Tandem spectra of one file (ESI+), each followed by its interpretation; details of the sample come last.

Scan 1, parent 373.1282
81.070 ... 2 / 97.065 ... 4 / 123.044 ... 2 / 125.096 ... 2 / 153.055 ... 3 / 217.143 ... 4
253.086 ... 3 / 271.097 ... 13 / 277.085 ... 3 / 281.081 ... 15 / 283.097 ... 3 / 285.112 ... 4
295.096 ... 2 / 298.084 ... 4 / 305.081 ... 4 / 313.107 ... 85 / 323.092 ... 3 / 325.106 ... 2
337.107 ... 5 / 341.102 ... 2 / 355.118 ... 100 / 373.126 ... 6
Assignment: Ion formula C20H21O7+; adduct and structure open. RT 3.2 min.
Fragment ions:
  373.126 precursor
  355.118 C20H19O6+ (loss of H2O)
  337.107 C20H17O5+ (loss of 2 H2O)
  313.107 C18H17O5+ (loss of C2H4O2)
  305.081 C19H13O4+ (loss of CH8O3)
  285.112 C17H17O4+ (loss of C3H4O3)
  281.081 C17H13O4+ (loss of C3H8O3)
  271.097 C16H15O4+ (loss of C4H6O3)
  97.065 C6H9O+

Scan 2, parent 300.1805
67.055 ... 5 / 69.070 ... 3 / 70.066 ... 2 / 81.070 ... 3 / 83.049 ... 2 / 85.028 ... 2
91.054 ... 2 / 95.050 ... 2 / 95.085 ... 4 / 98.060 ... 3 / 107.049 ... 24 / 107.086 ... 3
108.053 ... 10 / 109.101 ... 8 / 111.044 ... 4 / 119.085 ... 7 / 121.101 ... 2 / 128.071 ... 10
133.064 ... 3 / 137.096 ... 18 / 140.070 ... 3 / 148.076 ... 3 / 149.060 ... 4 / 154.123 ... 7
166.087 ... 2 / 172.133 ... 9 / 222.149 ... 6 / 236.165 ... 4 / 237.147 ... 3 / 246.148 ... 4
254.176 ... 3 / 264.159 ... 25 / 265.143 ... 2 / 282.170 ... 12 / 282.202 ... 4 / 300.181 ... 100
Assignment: Ion formula C15H26NO5+; adduct and structure open. RT 3.2 min.
Fragment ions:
  300.181 precursor
  282.170 C15H24NO4+ (loss of H2O)
  265.143 C15H21O4+ (loss of H2O + NH3)
  264.159 C15H22NO3+ (loss of 2 H2O)
  246.148 C15H20NO2+ (loss of 3 H2O)
  236.165 C14H22NO2+ (loss of CH2O2 + H2O)
  222.149 C13H20NO2+ (loss of C2H6O3)
  172.133 C9H18NO2+ (loss of C6H8O3)
  166.087 C9H12NO2+ (loss of C6H14O3)
  154.123 C9H16NO+ (loss of C6H10O4)
  149.060 C9H9O2+ (loss of C6H17NO3)
  148.076 C9H10NO+ (loss of C6H16O4)
  140.070 C7H10NO2+ (loss of C8H16O3)
  137.096 C9H13O+ (loss of C6H13NO4)
  133.064 C9H9O+ (loss of C6H17NO4)
  128.071 C6H10NO2+ (loss of C9H16O3)
  121.101 C9H13+ (loss of C6H13NO5)
  119.085 C9H11+ (loss of C6H15NO5)
  111.044 C6H7O2+ (loss of C9H19NO3)
  109.101 C8H13+ (loss of C7H13NO5)
  107.086 C8H11+ (loss of C7H15NO5)
  107.049 C7H7O+ (loss of C8H19NO4)
  98.060 C5H8NO+
  95.085 C7H11+
  95.050 C6H7O+
  91.054 C7H7+
  85.028 C4H5O2+
  83.049 C5H7O+
  81.070 C6H9+
  70.066 C4H8N+
  69.070 C5H9+
  67.055 C5H7+

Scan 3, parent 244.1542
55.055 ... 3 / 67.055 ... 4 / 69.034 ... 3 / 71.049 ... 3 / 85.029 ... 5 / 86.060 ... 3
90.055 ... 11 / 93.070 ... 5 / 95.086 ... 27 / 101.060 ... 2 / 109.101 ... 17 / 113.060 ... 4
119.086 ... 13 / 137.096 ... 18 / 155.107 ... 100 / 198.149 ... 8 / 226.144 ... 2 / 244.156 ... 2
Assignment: Ion formula C12H22NO4+; adduct and structure open. RT 3.3 min.
Fragment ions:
  244.156 precursor
  198.149 C11H20NO2+ (loss of CH2O2)
  155.107 C9H15O2+ (loss of C3H7NO2)
  137.096 C9H13O+ (loss of C3H9NO3)
  119.086 C9H11+ (loss of C3H11NO4)
  109.101 C8H13+ (loss of C4H9NO4)
  95.086 C7H11+ (loss of C5H11NO4)
  93.070 C7H9+ (loss of C5H13NO4)
  90.055 C3H8NO2+ (loss of C9H14O2)
  85.029 C4H5O2+ (loss of C8H17NO2)
  67.055 C5H7+ (loss of C7H15NO4)

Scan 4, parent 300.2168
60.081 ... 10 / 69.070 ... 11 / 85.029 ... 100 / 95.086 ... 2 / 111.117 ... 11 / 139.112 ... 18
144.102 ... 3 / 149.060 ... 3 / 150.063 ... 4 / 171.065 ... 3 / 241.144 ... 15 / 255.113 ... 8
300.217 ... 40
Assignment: Lipid: CAR 9:1 (C16H29NO4, [M+H]+). Double-bond position and branching are not determined. RT 3.3 min.
Fragment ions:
  300.217 precursor
  241.144 C13H21O4+ (loss of C3H9N)
  139.112 C9H15O+ (loss of C7H15NO3)
  111.117 C8H15+ (loss of C8H15NO4)
  85.029 C4H5O2+
  69.070 C5H9+
  60.081 C3H10N+

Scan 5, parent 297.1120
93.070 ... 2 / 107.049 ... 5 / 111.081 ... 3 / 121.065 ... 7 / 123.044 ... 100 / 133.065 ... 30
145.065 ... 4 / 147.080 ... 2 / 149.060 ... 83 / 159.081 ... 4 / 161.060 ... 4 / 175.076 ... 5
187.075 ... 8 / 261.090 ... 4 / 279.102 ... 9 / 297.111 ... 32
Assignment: Ion formula C18H17O4+; adduct and structure open. RT 3.4 min.
Fragment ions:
  297.111 precursor
  279.102 C18H15O3+ (loss of H2O)
  261.090 C18H13O2+ (loss of 2 H2O)
  187.075 C12H11O2+ (loss of C6H6O2)
  175.076 C11H11O2+ (loss of C7H6O2)
  161.060 C10H9O2+ (loss of C8H8O2)
  149.060 C9H9O2+ (loss of C9H8O2)
  145.065 C10H9O+ (loss of C8H8O3)
  133.065 C9H9O+ (loss of C9H8O3)
  123.044 C7H7O2+ (loss of C11H10O2)
  121.065 C8H9O+ (loss of C10H8O3)
  107.049 C7H7O+ (loss of C11H10O3)

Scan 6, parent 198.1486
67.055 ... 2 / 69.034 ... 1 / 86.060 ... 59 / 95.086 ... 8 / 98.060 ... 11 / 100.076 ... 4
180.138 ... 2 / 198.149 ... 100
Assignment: Ion formula C11H20NO2+; adduct and structure open. RT 3.4 min.
Fragment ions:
  198.149 precursor
  100.076 C5H10NO+ (loss of C6H10O)
  98.060 C5H8NO+ (loss of C6H12O)
  95.086 C7H11+ (loss of C4H9NO2)
  86.060 C4H8NO+ (loss of C7H12O)

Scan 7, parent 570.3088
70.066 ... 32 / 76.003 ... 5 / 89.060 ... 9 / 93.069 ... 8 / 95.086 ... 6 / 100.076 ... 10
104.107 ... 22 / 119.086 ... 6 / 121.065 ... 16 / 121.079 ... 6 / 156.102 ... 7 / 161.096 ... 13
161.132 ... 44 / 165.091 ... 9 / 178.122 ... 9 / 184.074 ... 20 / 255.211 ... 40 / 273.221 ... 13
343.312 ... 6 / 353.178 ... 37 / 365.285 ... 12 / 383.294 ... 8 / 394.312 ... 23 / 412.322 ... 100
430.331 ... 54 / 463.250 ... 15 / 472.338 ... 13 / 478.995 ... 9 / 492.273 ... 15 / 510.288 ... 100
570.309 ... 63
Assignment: C29H48NO8S+; most likely C29H47NO8S as [M+H]+. No structure assigned. Class: Steroids and steroid derivatives. RT 3.5 min.
Fragment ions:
  570.309 precursor
  510.288 C27H44NO6S+ (loss of C2H4O2)
  492.273 C27H40O8+•
  463.250 C26H39O5S+ (loss of C3H9NO3)
  430.331 C27H44NO3+ (loss of C2H4O5S)
  412.322 C27H42NO2+ (loss of C2H6O6S)
  394.312 C27H40NO+ (loss of C2H8O7S)
  383.294 C26H39O2+ (loss of C3H9NO6S)
  353.178 C19H29O4S+
  273.221 C19H29O+
  255.211 C19H27+
  184.074 C9H12O4+•
  178.122 C11H16NO+
  165.091 C10H13O2+
  161.132 C12H17+
  161.096 C11H13O+
  156.102 C8H14NO2+
  121.065 C8H9O+
  119.086 C9H11+
  104.107 C5H14NO+
  100.076 C5H10NO+
  95.086 C7H11+
  93.069 C7H9+
  76.003 CH2NO3+
  70.066 C4H8N+

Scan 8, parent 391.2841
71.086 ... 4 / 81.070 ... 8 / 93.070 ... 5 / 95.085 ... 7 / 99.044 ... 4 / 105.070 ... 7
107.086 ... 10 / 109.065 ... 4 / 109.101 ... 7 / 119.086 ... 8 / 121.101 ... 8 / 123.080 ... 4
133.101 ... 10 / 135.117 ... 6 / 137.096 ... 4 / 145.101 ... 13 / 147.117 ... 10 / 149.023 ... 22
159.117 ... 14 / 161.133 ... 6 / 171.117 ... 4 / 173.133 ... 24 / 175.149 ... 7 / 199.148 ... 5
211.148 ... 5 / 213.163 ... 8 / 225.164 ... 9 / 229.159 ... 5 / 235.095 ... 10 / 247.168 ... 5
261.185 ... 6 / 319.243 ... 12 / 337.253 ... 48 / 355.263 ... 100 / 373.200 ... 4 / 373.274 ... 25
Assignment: Ion formula C24H39O4+; adduct and structure open. Class: Steroids and steroid derivatives. RT 3.5 min.
Fragment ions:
  373.274 C24H37O3+ (loss of H2O)
  355.263 C24H35O2+ (loss of 2 H2O)
  337.253 C24H33O+ (loss of 3 H2O)
  319.243 C24H31+ (loss of H8O4)
  261.185 C17H25O2+ (loss of C7H14O2)
  229.159 C16H21O+ (loss of C8H18O3)
  213.163 C16H21+ (loss of C8H18O4)
  211.148 C16H19+ (loss of C8H20O4)
  199.148 C15H19+ (loss of C9H20O4)
  175.149 C13H19+
  173.133 C13H17+
  171.117 C13H15+
  161.133 C12H17+
  159.117 C12H15+
  149.023 C8H5O3+
  147.117 C11H15+
  145.101 C11H13+
  135.117 C10H15+
  133.101 C10H13+
  123.080 C8H11O+
  121.101 C9H13+
  119.086 C9H11+
  109.101 C8H13+
  109.065 C7H9O+
  107.086 C8H11+
  105.070 C8H9+
  99.044 C5H7O2+
  95.085 C7H11+
  93.070 C7H9+
  81.070 C6H9+
  71.086 C5H11+

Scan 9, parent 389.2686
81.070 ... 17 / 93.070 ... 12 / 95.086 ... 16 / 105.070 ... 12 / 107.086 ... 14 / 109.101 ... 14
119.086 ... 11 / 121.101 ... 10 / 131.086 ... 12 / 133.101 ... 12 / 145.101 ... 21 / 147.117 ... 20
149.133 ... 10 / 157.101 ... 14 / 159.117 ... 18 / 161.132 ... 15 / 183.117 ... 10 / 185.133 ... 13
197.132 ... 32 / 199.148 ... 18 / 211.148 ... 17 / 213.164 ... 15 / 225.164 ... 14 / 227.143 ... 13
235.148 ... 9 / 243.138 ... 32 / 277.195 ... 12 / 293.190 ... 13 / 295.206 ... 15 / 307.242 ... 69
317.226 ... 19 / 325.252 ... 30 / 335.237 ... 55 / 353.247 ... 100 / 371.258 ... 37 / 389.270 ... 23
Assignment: [M+H-H2O]+ of 3-alpha-7-beta-12-keto (C24H38O5); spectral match. CC(CCC(=O)O)C1CCC2C3C(O)CC4CC(O)CCC4(C)C3CC(=O)C12C. RT 3.6 min.
Fragment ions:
  389.270 precursor
  371.258 C24H35O3+ (loss of H2O)
  353.247 C24H33O2+ (loss of 2 H2O)
  335.237 C24H31O+ (loss of 3 H2O)
  325.252 C23H33O+ (loss of CH2O2 + H2O)
  317.226 C24H29+ (loss of H8O4)
  307.242 C23H31+ (loss of CH6O4)
  295.206 C21H27O+ (loss of C3H10O3)
  277.195 C21H25+ (loss of C3H12O4)
  243.138 C16H19O2+ (loss of C8H18O2)
  227.143 C16H19O+ (loss of C8H18O3)
  225.164 C17H21+ (loss of C7H16O4)
  213.164 C16H21+ (loss of C8H16O4)
  211.148 C16H19+ (loss of C8H18O4)
  199.148 C15H19+ (loss of C9H18O4)
  197.132 C15H17+ (loss of C9H20O4)
  185.133 C14H17+
  183.117 C14H15+
  161.132 C12H17+
  159.117 C12H15+
  157.101 C12H13+
  149.133 C11H17+
  147.117 C11H15+
  145.101 C11H13+
  133.101 C10H13+
  131.086 C10H11+
  121.101 C9H13+
  119.086 C9H11+
  107.086 C8H11+
  105.070 C8H9+

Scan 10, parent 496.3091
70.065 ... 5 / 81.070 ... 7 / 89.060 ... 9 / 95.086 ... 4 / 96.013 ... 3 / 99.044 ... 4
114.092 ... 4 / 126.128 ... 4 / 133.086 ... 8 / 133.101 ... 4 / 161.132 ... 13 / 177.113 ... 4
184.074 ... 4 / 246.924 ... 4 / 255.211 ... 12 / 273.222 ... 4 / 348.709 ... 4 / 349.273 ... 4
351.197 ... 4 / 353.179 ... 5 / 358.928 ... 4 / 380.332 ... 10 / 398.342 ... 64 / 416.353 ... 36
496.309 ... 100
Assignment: C27H46NO5S+; most likely C27H45NO5S as [M+H]+. No structure assigned. Class: Steroids and steroid derivatives. RT 3.7 min.
Fragment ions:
  496.309 precursor
  416.353 C27H46NO2+ (loss of SO3)
  398.342 C27H44NO+ (loss of H2O4S)
  353.179 C19H29O4S+ (loss of C8H17NO)
  349.273 C22H37O3+ (loss of C5H9NO2S)
  273.222 C19H29O+
  255.211 C19H27+
  161.132 C12H17+
  133.101 C10H13+
  126.128 C8H16N+
  114.092 C6H12NO+
  99.044 C5H7O2+
  95.086 C7H11+
  81.070 C6H9+
  70.065 C4H8N+
Structure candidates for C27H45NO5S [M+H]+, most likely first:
  CC1CCC2(NC1)OC1CC3C4CCC5CC(OS(=O)(=O)O)CCC5(C)C4CCC3(C)C1C2C (in silico) (19%)
  not listed (81%)

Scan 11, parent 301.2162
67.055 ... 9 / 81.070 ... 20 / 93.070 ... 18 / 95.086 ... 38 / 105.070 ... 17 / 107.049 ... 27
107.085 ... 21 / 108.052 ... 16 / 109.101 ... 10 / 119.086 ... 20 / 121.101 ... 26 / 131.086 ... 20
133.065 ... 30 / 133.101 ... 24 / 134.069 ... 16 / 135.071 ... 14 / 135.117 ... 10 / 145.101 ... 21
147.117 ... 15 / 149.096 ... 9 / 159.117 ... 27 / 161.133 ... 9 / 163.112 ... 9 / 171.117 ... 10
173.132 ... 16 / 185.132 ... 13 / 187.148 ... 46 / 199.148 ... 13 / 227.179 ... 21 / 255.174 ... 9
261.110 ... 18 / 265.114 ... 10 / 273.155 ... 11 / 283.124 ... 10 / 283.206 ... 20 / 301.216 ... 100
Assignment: Ion formula C20H29O2+; adduct and structure open. RT 3.7 min.
Fragment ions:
  301.216 precursor
  283.206 C20H27O+ (loss of H2O)
  255.174 C18H23O+ (loss of C2H6O)
  227.179 C17H23+ (loss of C3H6O2)
  199.148 C15H19+ (loss of C5H10O2)
  187.148 C14H19+ (loss of C6H10O2)
  185.132 C14H17+ (loss of C6H12O2)
  173.132 C13H17+ (loss of C7H12O2)
  171.117 C13H15+ (loss of C7H14O2)
  163.112 C11H15O+ (loss of C9H14O)
  161.133 C12H17+ (loss of C8H12O2)
  159.117 C12H15+ (loss of C8H14O2)
  149.096 C10H13O+ (loss of C10H16O)
  147.117 C11H15+ (loss of C9H14O2)
  145.101 C11H13+ (loss of C9H16O2)
  135.117 C10H15+ (loss of C10H14O2)
  133.101 C10H13+ (loss of C10H16O2)
  133.065 C9H9O+ (loss of C11H20O)
  131.086 C10H11+ (loss of C10H18O2)
  121.101 C9H13+ (loss of C11H16O2)
  119.086 C9H11+ (loss of C11H18O2)
  109.101 C8H13+ (loss of C12H16O2)
  107.085 C8H11+ (loss of C12H18O2)
  107.049 C7H7O+ (loss of C13H22O)
  105.070 C8H9+ (loss of C12H20O2)
  95.086 C7H11+
  93.070 C7H9+
  81.070 C6H9+
  67.055 C5H7+

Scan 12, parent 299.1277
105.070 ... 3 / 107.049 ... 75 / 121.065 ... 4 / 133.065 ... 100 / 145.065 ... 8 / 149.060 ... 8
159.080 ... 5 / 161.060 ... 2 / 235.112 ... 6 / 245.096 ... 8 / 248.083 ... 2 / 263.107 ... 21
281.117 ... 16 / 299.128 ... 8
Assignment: [M+H]+, C18H18O4, O=C1OCC(Cc2cccc(O)c2)C1Cc1cccc(O)c1, Enterolactone [level 2]. RT 3.7 min.
Fragment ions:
  299.128 precursor
  281.117 C18H17O3+ (loss of H2O)
  263.107 C18H15O2+ (loss of 2 H2O)
  245.096 C18H13O+ (loss of 3 H2O)
  235.112 C17H15O+ (loss of CH2O2 + H2O)
  161.060 C10H9O2+ (loss of C8H10O2)
  159.080 C11H11O+ (loss of C7H8O3)
  149.060 C9H9O2+ (loss of C9H10O2)
  145.065 C10H9O+ (loss of C8H10O3)
  133.065 C9H9O+ (loss of C9H10O3)
  121.065 C8H9O+ (loss of C10H10O3)
  107.049 C7H7O+ (piece *Cc1cccc(O)c1)
  105.070 C8H9+ (loss of C10H10O4)

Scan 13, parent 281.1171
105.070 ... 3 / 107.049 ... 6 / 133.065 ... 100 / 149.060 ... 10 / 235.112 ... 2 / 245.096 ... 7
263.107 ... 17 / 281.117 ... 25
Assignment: Ion formula C18H17O3+; adduct and structure open. Class: Furanoid lignans. RT 3.7 min.
Fragment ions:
  281.117 precursor
  263.107 C18H15O2+ (loss of H2O)
  245.096 C18H13O+ (loss of 2 H2O)
  149.060 C9H9O2+ (loss of C9H8O)
  133.065 C9H9O+ (loss of C9H8O2)
  107.049 C7H7O+ (loss of C11H10O2)

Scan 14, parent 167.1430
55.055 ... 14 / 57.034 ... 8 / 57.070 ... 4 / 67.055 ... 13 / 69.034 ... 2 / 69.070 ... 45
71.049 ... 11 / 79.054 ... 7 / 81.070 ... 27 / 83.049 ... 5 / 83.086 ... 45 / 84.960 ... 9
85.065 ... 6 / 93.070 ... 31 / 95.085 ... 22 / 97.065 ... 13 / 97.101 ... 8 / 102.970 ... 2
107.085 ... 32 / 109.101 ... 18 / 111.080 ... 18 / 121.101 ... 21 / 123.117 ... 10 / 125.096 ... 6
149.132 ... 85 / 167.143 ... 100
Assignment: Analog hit: 12-Hydroxy lauric acid | O=C(O)CCCCCCCCCCCO | [M+H-2H2O]+ | delta -14.0157 | -CH2. Ion formula C11H19O+. RT 3.8 min.
Fragment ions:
  167.143 precursor
  149.132 C11H17+ (loss of H2O)
  125.096 C8H13O+ (loss of C3H6)
  123.117 C9H15+ (loss of C2H4O)
  121.101 C9H13+ (loss of C2H6O)
  111.080 C7H11O+ (loss of C4H8)
  109.101 C8H13+ (loss of C3H6O)
  107.085 C8H11+ (loss of C3H8O)
  97.101 C7H13+ (loss of C4H6O)
  97.065 C6H9O+ (loss of C5H10)
  95.085 C7H11+ (loss of C4H8O)
  93.070 C7H9+ (loss of C4H10O)
  85.065 C5H9O+ (loss of C6H10)
  83.086 C6H11+ (loss of C5H8O)
  83.049 C5H7O+ (loss of C6H12)
  81.070 C6H9+ (loss of C5H10O)
  79.054 C6H7+ (loss of C5H12O)
  71.049 C4H7O+ (loss of C7H12)
  69.070 C5H9+ (loss of C6H10O)
  69.034 C4H5O+ (loss of C7H14)
  67.055 C5H7+ (loss of C6H12O)
  57.070 C4H9+ (loss of C7H10O)
  57.034 C3H5O+ (loss of C8H14)
  55.055 C4H7+ (loss of C7H12O)

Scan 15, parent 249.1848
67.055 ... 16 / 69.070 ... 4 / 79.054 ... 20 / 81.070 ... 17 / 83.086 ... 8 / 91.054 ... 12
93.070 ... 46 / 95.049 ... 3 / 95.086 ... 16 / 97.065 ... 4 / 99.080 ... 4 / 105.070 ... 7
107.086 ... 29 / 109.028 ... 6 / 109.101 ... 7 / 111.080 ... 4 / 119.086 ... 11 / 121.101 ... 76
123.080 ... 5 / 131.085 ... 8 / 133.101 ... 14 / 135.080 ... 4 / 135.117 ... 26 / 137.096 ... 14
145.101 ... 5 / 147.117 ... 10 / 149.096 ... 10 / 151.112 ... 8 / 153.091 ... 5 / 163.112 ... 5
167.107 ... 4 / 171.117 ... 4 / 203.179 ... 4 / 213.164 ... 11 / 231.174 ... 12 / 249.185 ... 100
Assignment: Ion formula C16H25O2+; adduct and structure open. RT 3.9 min.
Fragment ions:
  249.185 precursor
  231.174 C16H23O+ (loss of H2O)
  213.164 C16H21+ (loss of 2 H2O)
  203.179 C15H23+ (loss of CH2O2)
  171.117 C13H15+ (loss of C3H10O2)
  167.107 C10H15O2+ (loss of C6H10)
  163.112 C11H15O+ (loss of C5H10O)
  153.091 C9H13O2+ (loss of C7H12)
  151.112 C10H15O+ (loss of C6H10O)
  149.096 C10H13O+ (loss of C6H12O)
  147.117 C11H15+ (loss of C5H10O2)
  145.101 C11H13+ (loss of C5H12O2)
  137.096 C9H13O+ (loss of C7H12O)
  135.117 C10H15+ (loss of C6H10O2)
  135.080 C9H11O+ (loss of C7H14O)
  133.101 C10H13+ (loss of C6H12O2)
  131.085 C10H11+ (loss of C6H14O2)
  123.080 C8H11O+ (loss of C8H14O)
  121.101 C9H13+ (loss of C7H12O2)
  119.086 C9H11+ (loss of C7H14O2)
  111.080 C7H11O+ (loss of C9H14O)
  109.101 C8H13+ (loss of C8H12O2)
  109.028 C6H5O2+ (loss of C10H20)
  107.086 C8H11+ (loss of C8H14O2)
  105.070 C8H9+ (loss of C8H16O2)
  99.080 C6H11O+ (loss of C10H14O)
  97.065 C6H9O+ (loss of C10H16O)
  95.086 C7H11+ (loss of C9H14O2)
  93.070 C7H9+ (loss of C9H16O2)
  91.054 C7H7+ (loss of C9H18O2)
  83.086 C6H11+ (loss of C10H14O2)
  81.070 C6H9+ (loss of C10H16O2)
  79.054 C6H7+ (loss of C10H18O2)
  69.070 C5H9+ (loss of C11H16O2)
  67.055 C5H7+ (loss of C11H18O2)

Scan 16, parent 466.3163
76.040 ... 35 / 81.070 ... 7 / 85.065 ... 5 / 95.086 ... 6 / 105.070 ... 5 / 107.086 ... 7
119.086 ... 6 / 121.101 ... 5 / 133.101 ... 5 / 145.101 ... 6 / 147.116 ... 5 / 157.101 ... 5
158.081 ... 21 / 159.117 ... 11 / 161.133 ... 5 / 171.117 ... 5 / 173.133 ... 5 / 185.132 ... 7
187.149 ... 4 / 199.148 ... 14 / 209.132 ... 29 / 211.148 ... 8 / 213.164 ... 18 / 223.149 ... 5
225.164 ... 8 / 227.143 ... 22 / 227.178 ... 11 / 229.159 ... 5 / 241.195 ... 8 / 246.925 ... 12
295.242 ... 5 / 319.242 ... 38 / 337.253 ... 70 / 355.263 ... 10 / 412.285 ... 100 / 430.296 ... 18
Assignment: Neutral formula C26H43NO6 ([M+H]+); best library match glycocholic acid, SMILES CC(CCC(=O)NCC(=O)O)C1CCC2C3C(O)CC4CC(O)CCC4(C)C3CC(O)C12C. Class: Steroids and steroid derivatives. RT 3.9 min.
Fragment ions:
  430.296 C26H40NO4+ (loss of 2 H2O)
  412.285 C26H38NO3+ (loss of 3 H2O)
  337.253 C24H33O+ (loss of C2H11NO5)
  319.242 C24H31+ (loss of C2H13NO6)
  241.195 C18H25+
  227.143 C16H19O+
  225.164 C17H21+
  223.149 C17H19+
  213.164 C16H21+
  211.148 C16H19+
  209.132 C16H17+
  199.148 C15H19+
  187.149 C14H19+
  185.132 C14H17+
  173.133 C13H17+
  171.117 C13H15+
  161.133 C12H17+
  159.117 C12H15+
  158.081 C7H12NO3+ (piece *C(C)CCC(=O)NCC(=O)O)
  157.101 C12H13+
  147.116 C11H15+
  145.101 C11H13+
  133.101 C10H13+
  121.101 C9H13+
  119.086 C9H11+
  107.086 C8H11+
  105.070 C8H9+
  95.086 C7H11+
  85.065 C5H9O+
  81.070 C6H9+
  76.040 C2H6NO2+

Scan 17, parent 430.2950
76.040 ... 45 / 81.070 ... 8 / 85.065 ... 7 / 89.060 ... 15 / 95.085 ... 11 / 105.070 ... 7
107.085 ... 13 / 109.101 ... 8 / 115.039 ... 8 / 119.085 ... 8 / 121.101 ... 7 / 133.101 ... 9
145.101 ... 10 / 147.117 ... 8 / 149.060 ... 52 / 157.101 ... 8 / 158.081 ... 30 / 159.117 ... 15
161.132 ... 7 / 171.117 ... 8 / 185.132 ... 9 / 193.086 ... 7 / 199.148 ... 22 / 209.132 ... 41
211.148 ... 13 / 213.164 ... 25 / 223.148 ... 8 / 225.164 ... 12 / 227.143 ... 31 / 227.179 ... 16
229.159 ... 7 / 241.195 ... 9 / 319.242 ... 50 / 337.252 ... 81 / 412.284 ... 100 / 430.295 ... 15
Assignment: Ion formula C26H40NO4+; adduct and structure open. RT 3.9 min.
Fragment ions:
  430.295 precursor
  412.284 C26H38NO3+ (loss of H2O)
  337.252 C24H33O+ (loss of C2H7NO3)
  319.242 C24H31+ (loss of C2H9NO4)
  241.195 C18H25+ (loss of C8H15NO4)
  229.159 C16H21O+
  227.179 C17H23+
  227.143 C16H19O+
  225.164 C17H21+
  223.148 C17H19+
  213.164 C16H21+
  211.148 C16H19+
  209.132 C16H17+
  199.148 C15H19+
  193.086 C11H13O3+
  185.132 C14H17+
  171.117 C13H15+
  161.132 C12H17+
  159.117 C12H15+
  158.081 C7H12NO3+
  157.101 C12H13+
  149.060 C9H9O2+
  147.117 C11H15+
  145.101 C11H13+
  133.101 C10H13+
  121.101 C9H13+
  119.085 C9H11+
  115.039 C5H7O3+
  109.101 C8H13+
  107.085 C8H11+
  105.070 C8H9+
  95.085 C7H11+
  85.065 C5H9O+
  81.070 C6H9+
  76.040 C2H6NO2+

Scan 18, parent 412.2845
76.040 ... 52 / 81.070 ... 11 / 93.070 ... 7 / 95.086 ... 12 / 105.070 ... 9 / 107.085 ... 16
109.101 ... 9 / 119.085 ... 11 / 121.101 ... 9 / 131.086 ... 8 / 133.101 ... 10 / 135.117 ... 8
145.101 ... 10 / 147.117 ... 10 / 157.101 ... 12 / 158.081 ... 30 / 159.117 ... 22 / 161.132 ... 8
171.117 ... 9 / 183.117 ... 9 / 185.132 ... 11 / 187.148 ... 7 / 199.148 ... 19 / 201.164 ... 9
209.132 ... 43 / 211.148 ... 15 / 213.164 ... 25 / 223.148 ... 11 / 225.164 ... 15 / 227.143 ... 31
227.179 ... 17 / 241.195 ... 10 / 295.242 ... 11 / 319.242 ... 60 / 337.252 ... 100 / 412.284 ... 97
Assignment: Ion formula C26H38NO3+; adduct and structure open. RT 3.9 min.
Fragment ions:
  412.284 precursor
  337.252 C24H33O+ (loss of C2H5NO2)
  319.242 C24H31+ (loss of C2H7NO3)
  295.242 C22H31+ (loss of C4H7NO3)
  241.195 C18H25+ (loss of C8H13NO3)
  227.179 C17H23+ (loss of C9H15NO3)
  227.143 C16H19O+ (loss of C10H19NO2)
  225.164 C17H21+ (loss of C9H17NO3)
  223.148 C17H19+ (loss of C9H19NO3)
  213.164 C16H21+ (loss of C10H17NO3)
  211.148 C16H19+
  209.132 C16H17+
  201.164 C15H21+
  199.148 C15H19+
  187.148 C14H19+
  185.132 C14H17+
  183.117 C14H15+
  171.117 C13H15+
  161.132 C12H17+
  159.117 C12H15+
  158.081 C7H12NO3+
  157.101 C12H13+
  147.117 C11H15+
  145.101 C11H13+
  135.117 C10H15+
  133.101 C10H13+
  131.086 C10H11+
  121.101 C9H13+
  119.085 C9H11+
  109.101 C8H13+
  107.085 C8H11+
  105.070 C8H9+
  95.086 C7H11+
  93.070 C7H9+
  81.070 C6H9+
  76.040 C2H6NO2+

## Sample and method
Organism: Homo sapiens
MS platform: Q Exactive
Material: feces swab
Method: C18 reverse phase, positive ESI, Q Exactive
Extract: ethanol-water (9:1)
Treatment: bacteriophage therapy with antibiotics
Clinical group: Staphylococcus aureus device infection
Time: day 20
Title: Bacteriophage
Tags: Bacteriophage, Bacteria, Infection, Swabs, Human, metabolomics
